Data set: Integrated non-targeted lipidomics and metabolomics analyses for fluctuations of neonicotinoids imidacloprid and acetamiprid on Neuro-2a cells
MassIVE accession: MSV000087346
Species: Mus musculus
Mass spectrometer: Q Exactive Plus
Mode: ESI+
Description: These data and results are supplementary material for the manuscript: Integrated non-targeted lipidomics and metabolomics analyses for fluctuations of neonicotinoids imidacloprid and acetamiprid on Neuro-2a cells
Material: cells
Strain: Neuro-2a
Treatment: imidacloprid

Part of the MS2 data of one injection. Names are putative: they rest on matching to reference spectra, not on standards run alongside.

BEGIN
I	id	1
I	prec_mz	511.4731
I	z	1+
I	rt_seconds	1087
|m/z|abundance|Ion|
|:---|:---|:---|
|57.0708|80|C4H9+|
|71.0863|100|C5H11+|
|80.9485|9||
|83.0499|5|C5H7O+|
|85.1018|87|C6H13+|
|89.0604|8||
|90.9773|6||
|95.0860|4||
|96.9224|4||
|97.1016|4||
|98.1083|4||
|99.1173|13|C7H15+|
|101.0602|54|C5H9O2+|
|111.0445|37|C6H7O2+|
|111.1171|4||
|113.1329|8|C8H17+|
|127.1482|4||
|129.0549|80|C6H9O3+|
|133.0861|6||
|142.9386|6||
|147.0653|63|C6H11O4+|
|149.0188|11||
END
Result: Ion formula C32H63O4+; adduct and structure open.

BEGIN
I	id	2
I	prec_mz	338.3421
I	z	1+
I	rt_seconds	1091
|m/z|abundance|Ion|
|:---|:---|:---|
|57.0708|37|C4H9+|
|69.0707|50|C5H9+|
|71.0863|42|C5H11+|
|81.0706|47|C6H9+|
|83.0862|90|C6H11+|
|85.1018|28|C6H13+|
|95.0861|52|C7H11+|
|97.0654|26|C6H9O+|
|97.1017|100|C7H13+|
|100.0762|32|C5H10NO+|
|109.1016|47|C8H13+|
|111.0809|29|C7H11O+|
|111.1172|56|C8H15+|
|114.0917|40|C6H12NO+|
|121.1015|44|C9H13+|
|123.1171|24||
|125.0964|25|C8H13O+|
|128.1073|27|C7H14NO+|
|135.1171|57|C10H15+|
|149.1328|42|C11H17+ (C11H27NO lost)|
|303.3049|29|C22H39+ (H2O + NH3 lost)|
|338.3418|31|precursor|
END
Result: [M+H]+ of FA 22:1 amide, C22H43NO; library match, given at the level the spectrum supports. Compound class: fatty acid amide.

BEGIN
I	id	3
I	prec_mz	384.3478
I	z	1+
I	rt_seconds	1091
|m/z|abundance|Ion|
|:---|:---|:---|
|57.0708|41|C4H9+|
|69.0707|42|C5H9+|
|71.0864|44|C5H11+|
|81.0705|55|C6H9+|
|83.0862|89|C6H11+|
|85.1020|33|C6H13+|
|95.0862|61|C7H11+|
|97.1017|100|C7H13+|
|100.0762|35|C5H10NO+|
|109.1015|47|C8H13+|
|111.0808|29|C7H11O+|
|111.1172|71|C8H15+|
|114.0918|42|C6H12NO+|
|121.1016|52|C9H13+|
|123.1171|43||
|125.0965|26|C8H13O+|
|128.1077|30|C7H14NO+|
|135.1170|65|C10H15+|
|149.1326|42|C11H17+|
|303.3047|49|C22H39+ (CH7NO3 lost)|
|321.3160|45|C22H41O+ (CH5NO2 lost)|
|338.3424|56|C22H44NO+ (CH2O2 lost)|
END
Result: Ion C23H46NO3+, likely [M+H]+ of C23H45NO3; structure open.

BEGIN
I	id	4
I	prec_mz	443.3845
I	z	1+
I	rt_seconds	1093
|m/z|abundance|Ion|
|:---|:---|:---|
|59.0612|11|C2H7N2+|
|60.0565|18||
|60.0816|37|C3H10N+|
|70.0660|17|C4H8N+|
|71.0499|8|C4H7O+|
|73.0292|9|C3H5O2+|
|80.9485|8||
|88.0763|5|C4H10NO+|
|89.0603|8||
|90.9773|7||
|91.0580|6||
|96.9224|6||
|112.0760|6|C6H10NO+|
|116.0710|98|C5H10NO2+|
|133.0865|6||
|149.0186|10||
|158.0813|43|C7H12NO3+|
|359.0278|5||
|366.3003|21|C22H40NO3+ (C3H11NO lost)|
|384.3109|52|C22H42NO4+ (C3H9N lost)|
|385.3145|10||
|443.3851|100|precursor|
END
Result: C25H51N2O4+ fits the precursor and fragments; [M+H]+ of C25H50N2O4. Structure not assigned.

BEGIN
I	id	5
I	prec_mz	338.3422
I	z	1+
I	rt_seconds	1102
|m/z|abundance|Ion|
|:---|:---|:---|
|57.0708|40|C4H9+|
|69.0707|57|C5H9+|
|71.0863|40|C5H11+|
|81.0705|49|C6H9+|
|83.0862|93|C6H11+|
|85.1018|31|C6H13+|
|95.0861|60|C7H11+|
|97.0653|26|C6H9O+|
|97.1017|100|C7H13+|
|100.0762|33|C5H10NO+|
|109.1015|47|C8H13+|
|111.0808|32|C7H11O+|
|111.1172|59|C8H15+|
|114.0916|42|C6H12NO+|
|121.1014|43|C9H13+|
|123.1171|28||
|125.0964|28|C8H13O+|
|128.1072|28|C7H14NO+|
|135.1170|56|C10H15+|
|149.1326|44|C11H17+ (C11H27NO lost)|
|303.3048|28|C22H39+ (H2O + NH3 lost)|
|338.3416|30|precursor|
END
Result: Ion formula C22H44NO+; adduct and structure open. Likely class: Fatty Acyls.

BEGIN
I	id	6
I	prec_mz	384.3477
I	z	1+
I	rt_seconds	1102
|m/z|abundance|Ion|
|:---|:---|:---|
|57.0707|31|C4H9+|
|69.0707|31|C5H9+|
|71.0863|32|C5H11+|
|81.0706|53|C6H9+|
|83.0862|71|C6H11+|
|85.1018|31|C6H13+|
|95.0860|53|C7H11+|
|97.1017|100|C7H13+|
|100.0761|25|C5H10NO+|
|109.1016|45|C8H13+|
|111.0808|25|C7H11O+|
|111.1172|58|C8H15+|
|114.0917|46|C6H12NO+|
|121.1015|44|C9H13+|
|123.1171|31||
|128.1072|28|C7H14NO+|
|135.1171|52|C10H15+|
|149.1327|40|C11H17+|
|177.1639|24|C13H21+|
|303.3039|37||
|321.3148|40|C22H41O+ (CH5NO2 lost)|
|338.3412|47||
END
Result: Ion C23H46NO3+, likely [M+H]+ of C23H45NO3; structure open.

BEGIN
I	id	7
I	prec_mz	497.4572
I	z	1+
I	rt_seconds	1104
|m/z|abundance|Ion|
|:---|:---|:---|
|57.0708|82|C4H9+|
|71.0864|100|C5H11+|
|80.9484|12||
|82.9455|5||
|85.1019|93|C6H13+|
|86.1051|4||
|89.0604|11||
|90.9773|11||
|96.9223|6||
|97.1017|4|C7H13+|
|99.1175|12|C7H15+|
|101.0603|54|C5H9O2+|
|111.0446|32|C6H7O2+|
|113.1331|7|C8H17+|
|114.0664|9||
|129.0550|65|C6H9O3+|
|133.0863|6||
|147.0654|52|C6H11O4+|
|149.0188|25||
|158.9642|5||
|184.0746|6||
|409.2930|6||
END
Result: Ion C31H61O4+; neutral C31H60O4, RDBE 2; structure open.

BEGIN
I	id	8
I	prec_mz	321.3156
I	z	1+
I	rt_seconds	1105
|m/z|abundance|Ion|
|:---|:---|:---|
|57.0708|26|C4H9+|
|67.0551|20|C5H7+|
|69.0707|67|C5H9+|
|71.0863|22|C5H11+|
|80.9485|19||
|81.0706|60|C6H9+|
|83.0862|97|C6H11+|
|85.1019|20|C6H13+|
|95.0861|84|C7H11+|
|97.1017|100|C7H13+|
|107.0862|14|C8H11+|
|109.1016|65|C8H13+|
|111.1172|54|C8H15+|
|121.1015|36|C9H13+|
|123.1171|36||
|135.1172|46|C10H15+ (C12H26O lost)|
|137.1327|17|C10H17+ (C12H24O lost)|
|149.0186|26||
|149.1328|24|C11H17+ (C11H24O lost)|
|226.0583|39||
|303.3049|34|C22H39+ (H2O lost)|
|321.3154|61|precursor|
END
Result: Ion formula C22H41O+; adduct and structure open. Likely class: Fatty Acyls.

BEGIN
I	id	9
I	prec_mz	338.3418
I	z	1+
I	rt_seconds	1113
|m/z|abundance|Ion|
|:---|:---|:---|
|57.0707|44|C4H9+|
|69.0706|54|C5H9+|
|71.0863|43|C5H11+|
|81.0705|51|C6H9+|
|83.0861|95|C6H11+|
|85.1017|32|C6H13+|
|95.0860|61|C7H11+|
|97.1016|100|C7H13+|
|100.0761|33|C5H10NO+|
|109.1015|50|C8H13+|
|111.0808|32|C7H11O+|
|111.1172|61|C8H15+|
|114.0916|41|C6H12NO+|
|121.1014|43|C9H13+|
|123.1170|32||
|128.1072|27|C7H14NO+|
|135.1169|54|C10H15+|
|149.1326|42|C11H17+ (C11H27NO lost)|
|163.1481|26|C12H19+ (C10H25NO lost)|
|303.3046|32|C22H39+ (H2O + NH3 lost)|
|321.3147|23||
|338.3416|32|precursor|
END
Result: Ion formula C22H44NO+; adduct and structure open. Likely class: Fatty Acyls.

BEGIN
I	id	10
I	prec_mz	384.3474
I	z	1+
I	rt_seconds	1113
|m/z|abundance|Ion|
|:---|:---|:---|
|57.0707|34|C4H9+|
|69.0706|40|C5H9+|
|71.0864|34|C5H11+|
|81.0706|64|C6H9+|
|83.0862|91|C6H11+|
|85.1017|27|C6H13+|
|95.0859|70|C7H11+|
|97.1016|100|C7H13+|
|100.0762|32|C5H10NO+|
|109.1016|56|C8H13+|
|111.0807|27|C7H11O+|
|111.1171|68|C8H15+|
|114.0918|38|C6H12NO+|
|121.1014|46|C9H13+|
|123.1171|31||
|125.1324|27|C9H17+|
|135.1167|63|C10H15+|
|149.1327|44|C11H17+|
|163.1481|26|C12H19+|
|303.3044|58|C22H39+ (CH7NO3 lost)|
|321.3143|41||
|338.3413|65|C22H44NO+ (CH2O2 lost)|
END
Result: Ion C23H46NO3+, likely [M+H]+ of C23H45NO3; structure open.

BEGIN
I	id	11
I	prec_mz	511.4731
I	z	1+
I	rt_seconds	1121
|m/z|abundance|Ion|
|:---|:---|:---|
|57.0708|70|C4H9+|
|71.0863|100|C5H11+|
|72.0897|4||
|80.9485|8||
|83.0501|4|C5H7O+|
|85.1018|80|C6H13+|
|86.1051|4||
|89.0604|7||
|96.9222|4||
|97.1015|4|C7H13+|
|98.1068|4||
|99.1174|13|C7H15+|
|101.0602|53|C5H9O2+|
|111.0444|31|C6H7O2+|
|113.1329|6|C8H17+|
|127.1484|4|C9H19+|
|129.0549|70|C6H9O3+|
|133.0862|5||
|142.9388|6||
|147.0653|56|C6H11O4+|
|149.0187|10||
|164.9926|5||
END
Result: Ion formula C32H63O4+; adduct and structure open. Likely class: Fatty Acyls.

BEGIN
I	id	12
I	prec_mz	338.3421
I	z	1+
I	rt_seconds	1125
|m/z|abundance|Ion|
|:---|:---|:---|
|57.0708|36|C4H9+|
|69.0707|51|C5H9+|
|71.0864|41|C5H11+|
|81.0706|45|C6H9+|
|83.0862|85|C6H11+|
|85.1019|29|C6H13+|
|95.0861|56|C7H11+|
|97.0653|23|C6H9O+|
|97.1018|100|C7H13+|
|100.0762|31|C5H10NO+|
|107.0861|22|C8H11+|
|109.1016|43|C8H13+|
|111.0808|29|C7H11O+|
|111.1173|55|C8H15+|
|114.0918|36|C6H12NO+|
|121.1015|39|C9H13+|
|123.1172|26||
|128.1072|24|C7H14NO+|
|135.1171|51|C10H15+|
|149.1327|38|C11H17+ (C11H27NO lost)|
|303.3048|27|C22H39+ (H2O + NH3 lost)|
|338.3423|30|precursor|
END
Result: Ion formula C22H44NO+; adduct and structure open. Likely class: Fatty Acyls.

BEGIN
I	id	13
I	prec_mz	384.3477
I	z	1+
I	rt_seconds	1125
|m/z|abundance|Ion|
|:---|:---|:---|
|57.0708|34|C4H9+|
|69.0708|44|C5H9+|
|71.0864|36|C5H11+|
|81.0706|56|C6H9+|
|83.0863|89|C6H11+|
|85.1019|40|C6H13+|
|95.0862|73|C7H11+|
|97.1017|100|C7H13+|
|100.0762|34|C5H10NO+|
|109.1016|65|C8H13+|
|111.0809|36|C7H11O+|
|111.1172|65|C8H15+|
|114.0918|45|C6H12NO+|
|121.1017|49|C9H13+|
|123.1171|40||
|125.0965|33|C8H13O+|
|128.1073|34|C7H14NO+|
|135.1168|47|C10H15+|
|149.1327|46|C11H17+|
|303.3058|56|C22H39+ (CH7NO3 lost)|
|321.3153|45|C22H41O+ (CH5NO2 lost)|
|338.3411|62||
END
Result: Ion formula C23H46NO3+; adduct and structure open.

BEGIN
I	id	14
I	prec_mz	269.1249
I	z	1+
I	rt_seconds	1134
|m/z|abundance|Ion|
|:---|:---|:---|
|69.0706|6|C5H9+|
|71.0864|6|C5H11+ (C6H6N4O4 lost)|
|80.9486|20||
|81.0706|11|C6H9+ (C5H8N4O4 lost)|
|83.0862|11|C6H11+ (C5H6N4O4 lost)|
|90.9773|7||
|95.0862|15|C7H11+ (C4H6N4O4 lost)|
|97.1019|9|C7H13+ (C4H4N4O4 lost)|
|109.0765|26|C6H9N2+ (C5H8N2O4 lost)|
|109.1016|11|C8H13+ (C3H4N4O4 lost)|
|121.1017|9|C9H13+ (C2H4N4O4 lost)|
|123.1171|7||
|126.1029|16|C6H12N3+ (C5H5NO4 lost)|
|134.0191|9||
|135.1173|7||
|153.0660|9|C7H9N2O2+ (C4H8N2O2 lost)|
|170.0927|32|C7H12N3O2+ (C4H5NO2 lost)|
|180.1138|7|C9H14N3O+ (C2H3NO3 lost)|
|197.1400|12|C9H17N4O+ (C2O3 lost)|
|225.1348|11|C10H17N4O2+ (CO2 lost)|
|241.1298|14|C10H17N4O3+ (CO lost)|
|269.1247|100|precursor|
END
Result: Ion C11H17N4O4+, likely [M+H]+ of C11H16N4O4; structure open. Likely class: Carboxylic acids and derivatives.
Chance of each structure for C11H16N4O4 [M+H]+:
  Cn1cncc1CC(NC(=O)CCNC=O)C(=O)O (in silico), p=0.22
  other, p=0.78

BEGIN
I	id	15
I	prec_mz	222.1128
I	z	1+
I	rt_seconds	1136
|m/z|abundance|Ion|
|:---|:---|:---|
|57.0708|5|C4H9+ (C8H7NO3 lost)|
|58.0660|37|C3H8N+ (C9H8O3 lost)|
|81.0707|5|C6H9+ (C6H7NO3 lost)|
|90.9772|23||
|91.0541|5|C7H7+ (C5H9NO3 lost)|
|95.0860|7|C7H11+ (C5H5NO3 lost)|
|96.9223|8||
|109.1016|5|C8H13+ (C4H3NO3 lost)|
|119.0495|50|C8H7O+ (C4H9NO2 lost)|
|121.1016|5|C9H13+ (C3H3NO3 lost)|
|126.0106|7||
|135.0443|6|C8H7O2+ (C4H9NO lost)|
|149.0235|53|C8H5O3+ (C4H11N lost)|
|163.0392|20|C9H7O3+ (C3H9N lost)|
|163.0750|4|C10H11O2+ (C2H5NO lost)|
|164.9184|9||
|164.9330|7||
|165.0551|6|C9H9O3+ (C3H7N lost)|
|178.1228|68|C11H16NO+ (CO2 lost)|
|179.1077|5|C11H15O2+ (HNCO lost)|
|179.1259|7||
|222.1126|100|precursor|
END
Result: Ion formula C12H16NO3+; adduct and structure open.
Chance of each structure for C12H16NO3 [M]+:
  C[N+](C)(C)CC(=O)c1ccc(C(=O)O)cc1 (in silico), p=0.09
  C[N+](C)(C)C(C(=O)O)C(=O)c1ccccc1 (in silico), p=0.07
  other, p=0.84

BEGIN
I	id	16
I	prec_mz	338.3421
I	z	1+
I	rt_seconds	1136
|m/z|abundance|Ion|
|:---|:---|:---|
|57.0708|38|C4H9+|
|69.0707|44|C5H9+|
|71.0863|43|C5H11+|
|81.0706|44|C6H9+|
|83.0862|85|C6H11+|
|85.1018|28|C6H13+|
|95.0861|55|C7H11+|
|97.0654|23|C6H9O+|
|97.1018|100|C7H13+|
|100.0763|33|C5H10NO+|
|109.1016|41|C8H13+|
|111.0809|27|C7H11O+|
|111.1173|53|C8H15+|
|114.0918|37|C6H12NO+|
|121.1016|41|C9H13+|
|125.0964|26|C8H13O+|
|128.1073|24|C7H14NO+|
|135.1171|54|C10H15+|
|149.1327|38|C11H17+ (C11H27NO lost)|
|163.1484|23|C12H19+ (C10H25NO lost)|
|303.3049|29|C22H39+ (H2O + NH3 lost)|
|338.3417|27|precursor|
END
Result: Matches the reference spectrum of FA 22:1 amide: C22H43NO, ion [M+H]+. Compound class: fatty acid amide.

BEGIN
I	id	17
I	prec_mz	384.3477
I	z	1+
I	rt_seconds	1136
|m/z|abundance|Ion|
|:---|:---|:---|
|57.0708|46|C4H9+|
|69.0707|54|C5H9+|
|71.0863|45|C5H11+|
|81.0705|59|C6H9+|
|83.0862|93|C6H11+|
|85.1018|40|C6H13+|
|95.0861|75|C7H11+|
|97.1018|100|C7H13+|
|100.0761|37|C5H10NO+|
|109.1017|55|C8H13+|
|111.0811|27|C7H11O+|
|111.1172|69|C8H15+|
|114.0917|46|C6H12NO+|
|121.1017|49|C9H13+|
|123.1169|36||
|128.1073|34|C7H14NO+|
|135.1172|65|C10H15+|
|149.1328|45|C11H17+|
|163.1482|34|C12H19+|
|303.3053|54|C22H39+ (CH7NO3 lost)|
|321.3148|50|C22H41O+ (CH5NO2 lost)|
|338.3418|65|C22H44NO+ (CH2O2 lost)|
END
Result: Ion formula C23H46NO3+; adduct and structure open.

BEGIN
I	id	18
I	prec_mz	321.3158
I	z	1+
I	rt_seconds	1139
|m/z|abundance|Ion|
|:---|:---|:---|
|57.0708|27|C4H9+|
|67.0551|22|C5H7+|
|69.0707|68|C5H9+|
|71.0863|25|C5H11+|
|80.9486|24||
|81.0706|62|C6H9+|
|83.0862|95|C6H11+|
|85.1018|16|C6H13+|
|95.0862|78|C7H11+|
|97.1018|100|C7H13+|
|107.0860|15|C8H11+|
|109.1017|67|C8H13+|
|111.1173|56|C8H15+|
|121.1016|36|C9H13+|
|123.1172|41||
|135.1170|41|C10H15+ (C12H26O lost)|
|149.0186|30||
|149.1326|30|C11H17+ (C11H24O lost)|
|184.9859|15||
|226.0583|33||
|303.3047|32|C22H39+ (H2O lost)|
|321.3155|63|precursor|
END
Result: Ion formula C22H41O+; adduct and structure open. Likely class: Fatty Acyls.

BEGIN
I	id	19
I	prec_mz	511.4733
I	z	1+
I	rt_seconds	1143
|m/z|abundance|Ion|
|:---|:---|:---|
|57.0708|72|C4H9+|
|71.0864|100|C5H11+|
|72.0897|4||
|80.9486|7||
|83.0498|3||
|83.0862|3||
|85.1019|76|C6H13+|
|86.1052|3||
|89.0603|12||
|90.9773|7||
|96.9223|3||
|99.1174|12|C7H15+|
|101.0603|48|C5H9O2+|
|111.0445|33|C6H7O2+|
|113.1328|6|C8H17+|
|129.0549|70|C6H9O3+|
|130.0583|3||
|133.0864|7||
|147.0654|54|C6H11O4+|
|149.0186|9||
|164.9924|3||
|184.0736|4||
END
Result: Ion formula C32H63O4+; adduct and structure open. Likely class: Fatty Acyls.

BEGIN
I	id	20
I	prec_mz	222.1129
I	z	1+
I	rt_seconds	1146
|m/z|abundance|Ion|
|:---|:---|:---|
|57.0708|2||
|58.0660|33|C3H8N+ (C9H8O3 lost)|
|59.0738|4||
|60.0817|2||
|81.0706|2||
|90.9772|14||
|91.0544|6|C7H7+ (C5H9NO3 lost)|
|95.0862|2||
|96.9224|2||
|119.0494|61|C8H7O+ (C4H9NO2 lost)|
|120.0528|4||
|121.1013|2||
|126.0107|2||
|135.0441|6|C8H7O2+ (C4H9NO lost)|
|149.0234|23|C8H5O3+ (C4H11N lost)|
|163.0391|18|C9H7O3+ (C3H9N lost)|
|163.0754|3|C10H11O2+ (C2H5NO lost)|
|164.9185|3||
|165.0547|3||
|178.1228|71|C11H16NO+ (CO2 lost)|
|179.1261|7||
|222.1125|100|precursor|
END
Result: Ion formula C12H16NO3+; adduct and structure open.
Chance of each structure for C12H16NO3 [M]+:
  C[N+](C)(C)CC(=O)c1ccc(C(=O)O)cc1 (in silico), p=0.09
  C[N+](C)(C)C(C(=O)O)C(=O)c1ccccc1 (in silico), p=0.07
  other, p=0.84
